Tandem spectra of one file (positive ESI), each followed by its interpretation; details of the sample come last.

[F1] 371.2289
70.0655: 100 C4H8N+
72.0811: 22 C4H10N+
84.0444: 23 C4H6NO+
84.0812: 22 C5H10N+
86.0966: 75 C5H12N+
129.1022: 29 C6H13N2O+
136.0620: 40
141.1024: 53 C7H13N2O+
169.0975: 44 C8H13N2O2+
183.1494: 23 C10H19N2O+ loss of C7H12N2O4
Annotation: Ion C17H31N4O5+, likely [M+H]+ of C17H30N4O5; structure open. Class: Polypeptides. Estimated probability 0.98. Eluted at 0.8 min.
Structure candidates for C17H30N4O5 [M+H]+, most likely first: CCC(C)C(NC(=O)C1CCCN1C(=O)C(C)N)C(=O)NC(C)C(=O)O (in silico): 0.19; other: 0.81

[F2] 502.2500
70.0656: 91 C4H8N+
72.0811: 36 C4H10N+
84.0445: 7 C4H6NO+
84.0813: 10 C5H10N+
84.9429: 5
86.0966: 42 C5H12N+
86.8640: 5
129.1023: 24 C6H13N2O+
229.1555: 100 C11H21N2O3+
464.3264: 6
Annotation: Ion C21H36N5O9+, likely [M+H]+ of C21H35N5O9; structure open. Estimated probability 0.93. Eluted at 1.9 min.

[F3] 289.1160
70.0655: 55 C4H8N+
72.0812: 32 C4H10N+
84.0810: 20 C5H10N+
86.0966: 100 C5H12N+
115.0865: 7 C5H11N2O+ loss of C8H7NaO3
129.1023: 18 C6H13N2O+ loss of C7H5NaO3
175.1064: 7
175.1195: 36
271.1768: 8
289.1160: 98 precursor
Annotation: Ion C13H18N2NaO4+, likely [M+Na]+ of C13H18N2O4; structure open. Class: Carboxylic acids and derivatives. Estimated probability 0.93. Eluted at 1.2 min.
Structure candidates for C13H18N2O4 [M+Na]+, most likely first: COC(=O)C(Cc1ccccc1)NC(=O)C(N)CO (in silico): 0.14; other: 0.86

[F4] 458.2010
70.0656: 53 C4H8N+
72.0811: 50 C4H10N+
84.0446: 12 C4H6NO+
84.0811: 13 C5H10N+
86.0966: 65 C5H12N+
129.1025: 28 C6H13N2O+
183.1136: 22 C9H15N2O2+
226.1193: 7 C10H16N3O3+
309.1171: 9 C11H18N4NaO5+ loss of C9H11NO
458.2025: 100 precursor
Annotation: Ion C20H29N5NaO6+, likely [M+Na]+ of C20H29N5O6; structure open. Class: Polypeptides. Another ion of the same compound would help confirm this. Estimated probability 0.91. Eluted at 0.9 min.

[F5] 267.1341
60.0449: 25 C2H6NO+
86.0967: 4 C5H12N+ loss of C8H7NO4
87.0555: 4 C3H7N2O+ loss of C10H12O3
120.0810: 97 C8H10N+ loss of C5H9NO4
129.1024: 4 C6H13N2O+ loss of C7H6O3
163.0756: 4 C10H11O2+ loss of C3H8N2O2
180.1021: 100 C10H14NO2+ loss of C3H5NO2
181.1055: 4
207.1132: 25 C11H15N2O2+ loss of C2H4O2
267.1343: 7 precursor
Annotation: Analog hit: Ser-phe | NC(CO)C(=O)NC(Cc1ccccc1)C(=O)O | [M+H]+ | delta +14.0157 | +CH2. Ion C13H19N2O4+, neutral C13H18N2O4. Likely change: one more CH2 (methylated form or homolog). The formula is firmer than the structure. Eluted at 2.2 min.

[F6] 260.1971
70.0655: 7
84.0810: 100 C5H10N+ loss of C7H16N2O3
85.0842: 2
86.0967: 10 C5H12N+ loss of C7H14N2O3
101.1074: 5 C5H13N2+ loss of C7H13NO3
129.1024: 25 C6H13N2O+ loss of C6H13NO2
130.0865: 6 C6H12NO2+ loss of C6H14N2O
147.1130: 15 C6H15N2O2+ loss of C6H11NO
243.1712: 13 C12H23N2O3+ loss of NH3
260.1971: 20 precursor
Annotation: Putatively H-Lys-Leu-OH (C12H25N3O3, [M+H]+): CC(C)CC(NC(=O)C(N)CCCCN)C(=O)O Stereochemistry is not determined. Class: Organic acids and derivatives / Carboxylic acids and derivatives. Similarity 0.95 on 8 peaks. Eluted at 1.2 min.

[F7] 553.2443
84.0446: 23 C4H6NO+
84.0809: 19 C5H10N+
101.0713: 19 C4H9N2O+
104.0530: 17 C4H10NS+
120.0809: 100 C8H10N+
129.1023: 37 C6H13N2O+
165.1025: 35 C9H13N2O+
260.1066: 45
261.0899: 28
276.1340: 22 C14H18N3O3+
Annotation: Composition C24H37N6O7S+; not identified further. Class: Polypeptides. Estimated probability 0.99. Eluted at 2.1 min.

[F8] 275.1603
70.0655: 15 C4H8N+
72.0811: 15 C4H10N+
84.0446: 13 C4H6NO+ loss of C8H17NO4
84.0811: 20 C5H10N+ loss of C7H13NO5
86.0966: 100 C5H12N+ loss of C7H11NO5
120.0809: 24
129.1023: 6 C6H13N2O+ loss of C6H10O4
144.0658: 39 C6H10NO3+ loss of C6H13NO2
161.1284: 6 C7H17N2O2+ loss of C5H6O3
162.0764: 59 C6H12NO4+ loss of C6H11NO
Annotation: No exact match. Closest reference: Leu-Glu, CC(C)CC(N)C(=O)NC(CCC(=O)O)C(=O)O ([M+H]+ 261.1445), shifted by +14.0157 (+CH2). Formula C12H22N2O5, [M+H]+. Reads as one more CH2 (methylated form or homolog). Treat the relationship as a lead only. Eluted at 1.3 min.

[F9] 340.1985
70.0654: 15 C4H8N+
72.0810: 21 C4H10N+
84.0810: 17 C5H10N+
86.0966: 47 C5H12N+
110.0716: 48 C5H8N3+
120.0811: 20 C8H10N+
129.1024: 27 C6H13N2O+
156.0771: 100 C6H10N3O2+ loss of C9H16N2O2
157.1338: 17 C8H17N2O+ loss of C7H9N3O3
166.0867: 17 C9H12NO2+ loss of C6H14N4O2
Annotation: Ion C15H26N5O4+, likely [M+H]+ of C15H25N5O4; structure open. Class: Polypeptides. Estimated probability 0.94. Eluted at 0.8 min.

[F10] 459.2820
70.0656: 41 C4H8N+
72.0811: 100 C4H10N+
84.0448: 11 C4H6NO+
84.0809: 20 C5H10N+
86.0966: 74 C5H12N+
129.1024: 22 C6H13N2O+
148.0609: 28 C5H10NO4+
185.1653: 61 C10H21N2O+
213.1601: 46 C11H21N2O2+
247.1292: 50 C10H19N2O5+
Annotation: Ion C21H39N4O7+, likely [M+H]+ of C21H38N4O7; structure open. Class: Polypeptides. Estimated probability 1.00. Eluted at 2.0 min.

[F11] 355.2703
70.0656: 16 C4H8N+
84.0810: 100 C5H10N+
86.0965: 45 C5H12N+
110.0712: 14 C5H8N3+
120.0810: 11 C8H10N+
129.1024: 34 C6H13N2O+
197.1652: 36 C11H21N2O+ loss of C7H14N2O2
224.1762: 11 C12H22N3O+ loss of C6H13NO2
337.2600: 22 C18H33N4O2+ loss of H2O
355.2708: 27 precursor
Annotation: Ion C18H35N4O3+, likely [M+H]+ of C18H34N4O3; structure open. Estimated probability 0.72. Eluted at 1.0 min.

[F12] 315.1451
70.0655: 100 C4H8N+
83.0606: 77 C4H7N2+
84.0809: 33 C5H10N+
86.0966: 73 C5H12N+
120.0809: 26 C8H10N+ loss of C8H9N3O3
129.1023: 36 C6H13N2O+ loss of C10H6N2O2
130.0654: 14 C9H8N+ loss of C7H11N3O3
188.0709: 26 C11H10NO2+ loss of C5H9N3O
269.1391: 11 C15H17N4O+ loss of CH2O2
315.1455: 58 precursor
Annotation: Composition C16H19N4O3+; not identified further. Class: Carboxylic acids and derivatives. Estimated probability 0.92. Eluted at 1.5 min.
Structure candidates, most likely first: Glutaminyl-tryptophan, NC(=O)CCC(N)C(=O)NC(Cc1c[nH]c2ccccc12)C(=O)O as [M+H-H2O]+: 0.15; NC1=NC(C(=O)NC(Cc2c[nH]c3ccccc23)C(=O)O)CC1 as [M+H]+ (in silico): 0.11; other: 0.74

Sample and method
Organism or sample type: Mus musculus
Instrument: Q Exactive
Method: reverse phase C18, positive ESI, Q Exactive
Material: stomach
Extract: methanol-water (1:1)
Study: ABX 3D Mouse Plates 1-16
Keywords: 3DMouse
